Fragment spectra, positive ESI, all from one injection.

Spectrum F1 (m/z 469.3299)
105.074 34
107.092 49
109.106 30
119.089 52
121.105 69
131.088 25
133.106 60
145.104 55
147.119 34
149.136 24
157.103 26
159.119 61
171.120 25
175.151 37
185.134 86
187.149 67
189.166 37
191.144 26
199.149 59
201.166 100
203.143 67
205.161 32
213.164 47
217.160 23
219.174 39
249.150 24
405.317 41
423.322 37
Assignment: The ion is C30H45O4+. Class: Prenol lipids. Retention time: 275 s.
Peak assignments: 157.103: C12H13+ | 159.119: C12H15+ | 185.134: C14H17+ | 187.149: C14H19+ | 189.166: C14H21+ | 191.144: C13H19O+ | 199.149: C15H19+ | 201.166: C15H21+ | 203.143: C14H19O+ | 205.161: C14H21O+ | 213.164: C16H21+ | 217.160: C15H21O+ | 219.174: C15H23O+ | 249.150: C15H21O3+ | 405.317: C29H41O+ (loss of CH2O2 + H2O)

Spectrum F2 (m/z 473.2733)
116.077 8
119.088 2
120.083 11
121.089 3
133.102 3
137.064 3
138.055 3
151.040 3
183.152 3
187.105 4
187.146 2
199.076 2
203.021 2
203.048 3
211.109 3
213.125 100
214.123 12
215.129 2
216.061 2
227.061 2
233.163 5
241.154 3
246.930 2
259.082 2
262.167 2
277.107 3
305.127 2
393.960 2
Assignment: The ion is C25H37N4O5+. Class: Polypeptides. Retention time: 181 s.
Peak assignments: 213.125: C10H17N2O3+ | 214.123: C14H16NO+

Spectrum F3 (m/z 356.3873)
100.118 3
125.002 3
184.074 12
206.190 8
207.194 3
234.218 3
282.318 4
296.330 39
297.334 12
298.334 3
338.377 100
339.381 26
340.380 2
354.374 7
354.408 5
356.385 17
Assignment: Ion C23H50NO+, likely [M+H]+ of C23H49NO; structure open. Retention time: 429 s.
Peak assignments: 338.377: C23H48N+ (loss of H2O)

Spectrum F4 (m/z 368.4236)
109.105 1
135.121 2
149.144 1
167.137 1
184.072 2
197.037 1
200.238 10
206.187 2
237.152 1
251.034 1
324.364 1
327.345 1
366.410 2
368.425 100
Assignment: The ion is C25H54N+. Class: Organonitrogen compounds. Retention time: 473 s.
Structure candidates for C25H53N [M+H]+, most likely first: N-dodecyl-N-methyldodecan-1-amine, CCCCCCCCCCCCN(C)CCCCCCCCCCCC: 14% | something else: 86%
Peak assignments: 200.238: C13H30N+ (loss of C12H24) | 324.364: C22H46N+ (loss of C3H8) | 368.425: C25H54N+ (precursor)

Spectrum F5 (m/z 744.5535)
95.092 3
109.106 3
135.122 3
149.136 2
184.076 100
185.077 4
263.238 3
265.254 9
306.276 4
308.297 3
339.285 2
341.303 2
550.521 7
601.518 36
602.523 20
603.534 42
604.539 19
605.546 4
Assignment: The ion is C41H79NO8P+. Class: Glycerophospholipids. Retention time: 518 s.
Peak assignments: 265.254: C18H33O+ | 550.521: C35H68NO3+ (loss of C6H11O5P) | 603.534: C39H71O4+ (loss of C2H8NO4P)

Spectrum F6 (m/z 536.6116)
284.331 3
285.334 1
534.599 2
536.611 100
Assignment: The ion is C37H78N+. Class: Organonitrogen compounds. Retention time: 641 s.
Structure candidates, most likely first: N-methyl-N-octadecyloctadecan-1-amine, CCCCCCCCCCCCCCCCCCN(C)CCCCCCCCCCCCCCCCCC as [M+H]+: 41% | heptadecyl-dimethyl-octadecylazanium, CCCCCCCCCCCCCCCCCC[N+](C)(C)CCCCCCCCCCCCCCCCC as [M]+: 19% | something else: 40%
Peak assignments: 284.331: C19H42N+ | 536.611: C37H78N+ (precursor)

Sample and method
Species: Trachymyrmex septentrionalis
Instrument: impact
Preparation in this study: DCM:MeOH 2:1 extraction; UltiMate 3000 UPLC, Kinetex 1.7 um C18 column (50x2.1 mm), Maxis Q-TOF (Bruker) ESI positive MS/MS.
This injection: treatment: Trichoderma sp. JKS1921; extract: dichloromethane-methanol 2:1
Dataset: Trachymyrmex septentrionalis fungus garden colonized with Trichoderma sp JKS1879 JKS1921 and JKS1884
Tags: Fungus garden, Trichoderma
MassIVE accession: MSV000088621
